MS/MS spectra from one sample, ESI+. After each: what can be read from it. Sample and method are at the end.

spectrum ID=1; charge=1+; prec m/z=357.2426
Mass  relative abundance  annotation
357.243  41  C23H33O3+ (precursor)
339.232  100  C23H31O2+ loss of H2O
321.222  64  C23H29O+ loss of 2 H2O
311.237  10  C22H31O+ loss of CH2O2
303.210  12
297.185  9  C20H25O2+ loss of C3H8O
295.207  9  C21H27O+ loss of C2H6O2
293.226  10
279.211  9  C21H27+ loss of C2H6O3
279.174  11  C20H23O+ loss of C3H10O2
277.196  8  C21H25+ loss of C2H8O3
243.175  9  C17H23O+ loss of C6H10O2
239.143  14  C17H19O+ loss of C6H14O2
231.139  8  C15H19O2+ loss of C8H14O
229.158  8
229.123  16  C15H17O2+ loss of C8H16O
227.143  9  C16H19O+ loss of C7H14O2
213.128  24  C15H17O+ loss of C8H16O2
211.149  10  C16H19+ loss of C7H14O3
197.133  11  C15H17+ loss of C8H16O3
185.133  10  C14H17+ loss of C9H16O3
171.117  9  C13H15+ loss of C10H18O3
159.117  10  C12H15+ loss of C11H18O3
157.101  8  C12H13+
133.101  9  C10H13+
123.117  10  C9H15+
121.102  13  C9H13+
119.086  12  C9H11+
109.102  14  C8H13+
109.065  8  C7H9O+
107.086  14  C8H11+
105.070  8  C8H9+
97.064  11  C6H9O+
95.085  24  C7H11+
93.070  15  C7H9+
81.070  15  C6H9+
Result: Ion formula C23H33O3+; adduct and structure open. Class: Steroids and steroid derivatives. (p = 1.00). Elutes at 762 s.

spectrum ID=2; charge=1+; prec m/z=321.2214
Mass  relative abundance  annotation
321.222  28  C23H29O+ (precursor)
303.210  19
279.211  9  C21H27+ loss of C2H2O
277.196  53  C21H25+ loss of C2H4O
265.159  6  C19H21O+ loss of C4H8
261.103  6
239.143  23  C17H19O+ loss of C6H10
227.143  7  C16H19O+ loss of C7H10
223.149  4  C17H19+ loss of C6H10O
221.133  6  C17H17+ loss of C6H12O
213.128  100  C15H17O+ loss of C8H12
211.149  5  C16H19+ loss of C7H10O
209.133  4  C16H17+ loss of C7H12O
195.117  26  C15H15+ loss of C8H14O
185.133  9  C14H17+ loss of C9H12O
171.117  8  C13H15+ loss of C10H14O
171.081  4  C12H11O+ loss of C11H18
169.101  37  C13H13+ loss of C10H16O
165.092  7
145.101  4  C11H13+ loss of C12H16O
133.101  4  C10H13+ loss of C13H16O
121.102  9  C9H13+
120.081  6
119.086  12  C9H11+
111.081  4  C7H11O+
109.102  8  C8H13+
107.086  7  C8H11+
105.070  5  C8H9+
97.065  5  C6H9O+
95.086  16  C7H11+
95.050  5  C6H7O+
93.071  6  C7H9+
86.097  5
83.086  5  C6H11+
81.071  8  C6H9+
69.071  5  C5H9+
Result: Best ion formula, uncertain: C23H29O+. (p = 0.75) Co-elutes with scan 1, which gives this ion as a fragment: possibly formed in the source. Elutes at 762 s.

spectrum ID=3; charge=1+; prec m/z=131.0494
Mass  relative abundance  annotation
131.049  46  C9H7O+ (precursor)
129.070  1
115.964  2
113.964  4
113.060  12
104.058  2
103.055  100  C8H7+ loss of CO
97.010  4
95.086  2
95.050  6
91.055  5
89.060  4
88.005  14
87.005  8
86.097  5
85.066  12
85.029  4
83.050  2
77.999  2
75.045  2
73.066  4
72.938  2
71.050  22
69.071  3
67.055  9
59.050  4
57.071  2
57.034  3
Result: Ion formula C9H7O+; adduct and structure open. (p = 1.00). Elutes at 765 s.

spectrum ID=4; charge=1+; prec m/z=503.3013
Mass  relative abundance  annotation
457.295  55  C28H41O5+ loss of CH2O2
439.284  59  C28H39O4+ loss of CH2O2 + H2O
421.274  51  C28H37O3+ loss of CH6O4
411.290  31  C27H39O3+ loss of C2H4O4
403.263  29
223.132  38
219.139  34  C14H19O2+
217.159  45  C15H21O+
215.144  58  C15H19O+
207.139  100  C13H19O2+
205.123  56  C13H17O2+
203.144  35  C14H19O+
201.128  42  C14H17O+
193.123  46  C12H17O2+
191.144  41  C13H19O+
189.128  70  C13H17O+
187.149  64  C14H19+
187.113  28  C13H15O+
185.133  36  C14H17+
177.128  33  C12H17O+
175.148  43  C13H19+
175.112  63  C12H15O+
173.133  72  C13H17+
171.117  38  C13H15+
161.133  51  C12H17+
161.096  30  C11H13O+
159.117  76  C12H15+
147.117  34  C11H15+
145.101  38  C11H13+
133.102  49  C10H13+
121.102  54  C9H13+
119.086  47  C9H11+
109.102  29  C8H13+
109.065  38  C7H9O+
107.086  48  C8H11+
95.086  48  C7H11+
Result: C29H43O7+; most likely C29H42O7 as [M+H]+. No structure assigned. (p = 0.85). Elutes at 767 s.

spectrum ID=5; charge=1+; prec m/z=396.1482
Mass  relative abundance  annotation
378.267  3
350.142  8  C18H24NO4S+ loss of CH2O2
336.127  6  C17H22NO4S+ loss of C2H4O2
332.131  2
319.100  6  C17H19O4S+ loss of C2H7NO2
308.132  7  C16H22NO3S+ loss of C3H4O3
301.091  2
290.121  4  C16H20NO2S+ loss of C3H6O4
273.095  15  C16H17O2S+ loss of C3H9NO4
265.090  14  C14H17O3S+ loss of C5H9NO3
262.127  2
248.083  3
247.079  76  C14H15O2S+ loss of C5H11NO4
245.100  27  C15H17OS+ loss of C4H9NO5
237.094  2
229.123  2
221.100  3
219.084  36  C13H15OS+ loss of C6H11NO5
219.051  5
201.128  2
187.112  10  C13H15O+
164.038  10  C5H10NO3S+
162.022  100  C5H8NO3S+
130.050  50  C5H8NO3+
122.027  5  C3H8NO2S+
121.102  2
120.996  3
116.017  2
107.086  2
95.086  2
93.071  2
88.040  11  C3H6NO2+
84.045  7  C4H6NO+
81.071  2
74.007  3
60.045  14  C2H6NO+
Result: C19H26NO6S+; most likely C19H25NO6S as [M+H]+. No structure assigned. Class: Carboxylic acids and derivatives. (p = 0.93). Elutes at 768 s.

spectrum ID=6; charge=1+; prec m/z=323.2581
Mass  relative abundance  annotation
305.176  20
252.103  21
193.122  21
191.107  24
188.071  30
161.096  21  C11H13O+ loss of C9H22O2
151.076  22
149.133  38  C11H17+ loss of C9H18O3
149.096  27
147.117  39  C11H15+ loss of C9H20O3
139.112  28  C9H15O+ loss of C11H20O2
137.133  23  C10H17+ loss of C10H18O3
137.096  32  C9H13O+ loss of C11H22O2
135.117  40  C10H15+ loss of C10H20O3
135.081  20  C9H11O+ loss of C11H24O2
133.101  34  C10H13+ loss of C10H22O3
123.117  72  C9H15+
123.081  34  C8H11O+
121.102  65  C9H13+
119.086  34  C9H11+
111.117  21  C8H15+
111.081  57  C7H11O+
111.045  22
109.102  79  C8H13+
109.065  65  C7H9O+
107.086  60  C8H11+
105.070  23  C8H9+
97.102  25  C7H13+
97.066  23  C6H9O+
95.086  100  C7H11+
95.050  24  C6H7O+
93.071  46  C7H9+
85.066  30  C5H9O+
83.086  39  C6H11+
81.071  83  C6H9+
69.071  51  C5H9+
Result: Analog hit: FA 18:2;O | [M+H]+ | delta +26.0157 | +C2H2. 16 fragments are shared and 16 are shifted. So [M+H]+ of C20H34O3. Treat the relationship as a lead only. Elutes at 795 s.

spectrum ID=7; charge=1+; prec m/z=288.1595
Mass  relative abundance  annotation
288.159  3  C17H22NO3+ (precursor)
271.154  5
270.149  100  C17H20NO2+ loss of H2O
252.160  2
242.154  16  C16H20NO+ loss of CH2O2
227.126  1
226.123  32  C15H16NO+ loss of C2H6O2
224.144  5  C16H18N+ loss of CH2O2 + H2O
214.123  7  C14H16NO+ loss of C3H6O2
200.107  3
198.128  2
193.123  3
188.107  6  C12H14NO+ loss of C5H8O2
171.081  12  C12H11O+ loss of C5H11NO2
165.128  2
151.112  2
147.117  3
143.086  26  C11H11+ loss of C6H11NO3
135.081  2
133.101  2
123.117  2
123.081  2
121.101  2
113.060  1
112.076  4
111.117  2
111.081  2
109.101  2
109.065  1
107.086  2
100.076  36  C5H10NO+ loss of C12H12O2
97.065  2
95.086  2
93.071  2
81.070  2
69.071  3
Result: Ion formula C17H22NO3+; adduct and structure open. (p = 1.00). Elutes at 798 s.

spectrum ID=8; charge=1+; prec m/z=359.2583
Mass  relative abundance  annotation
342.252  4
341.248  100  C23H33O2+ loss of H2O
323.237  14
305.223  6
281.227  14  C21H29+ loss of C2H6O3
279.211  8  C21H27+ loss of C2H8O3
259.170  5  C17H23O2+ loss of C6H12O
247.169  4
233.154  4
231.138  14  C15H19O2+ loss of C8H16O
213.164  13  C16H21+ loss of C7H14O3
213.128  16  C15H17O+ loss of C8H18O2
199.149  9  C15H19+ loss of C8H16O3
193.123  4
185.133  6  C14H17+ loss of C9H18O3
173.133  5  C13H17+ loss of C10H18O3
171.117  11  C13H15+ loss of C10H20O3
169.101  4
161.133  7  C12H17+ loss of C11H18O3
159.117  12  C12H15+
149.133  5  C11H17+
147.117  7  C11H15+
145.101  5  C11H13+
135.117  7  C10H15+
133.101  5  C10H13+
123.117  6  C9H15+
121.102  7  C9H13+
119.086  5  C9H11+
111.081  6  C7H11O+
109.102  8  C8H13+
107.086  8  C8H11+
105.070  5  C8H9+
95.086  9  C7H11+
93.070  5  C7H9+
83.086  4
81.071  9  C6H9+
Result: Ion formula C23H35O3+; adduct and structure open. Class: Steroids and steroid derivatives. (p = 1.00). Elutes at 802 s.

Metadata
Species: Mus musculus
MS platform: Q-Exactive
Preparation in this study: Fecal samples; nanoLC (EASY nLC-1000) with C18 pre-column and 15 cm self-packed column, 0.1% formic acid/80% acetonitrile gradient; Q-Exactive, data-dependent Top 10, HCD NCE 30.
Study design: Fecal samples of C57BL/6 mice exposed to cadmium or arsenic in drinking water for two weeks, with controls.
Method: nanoLC Q-Exactive positive DDA
Time: 2 weeks exposure
Material: feces
Strain: C57BL/6
Medium: drinking water
Study: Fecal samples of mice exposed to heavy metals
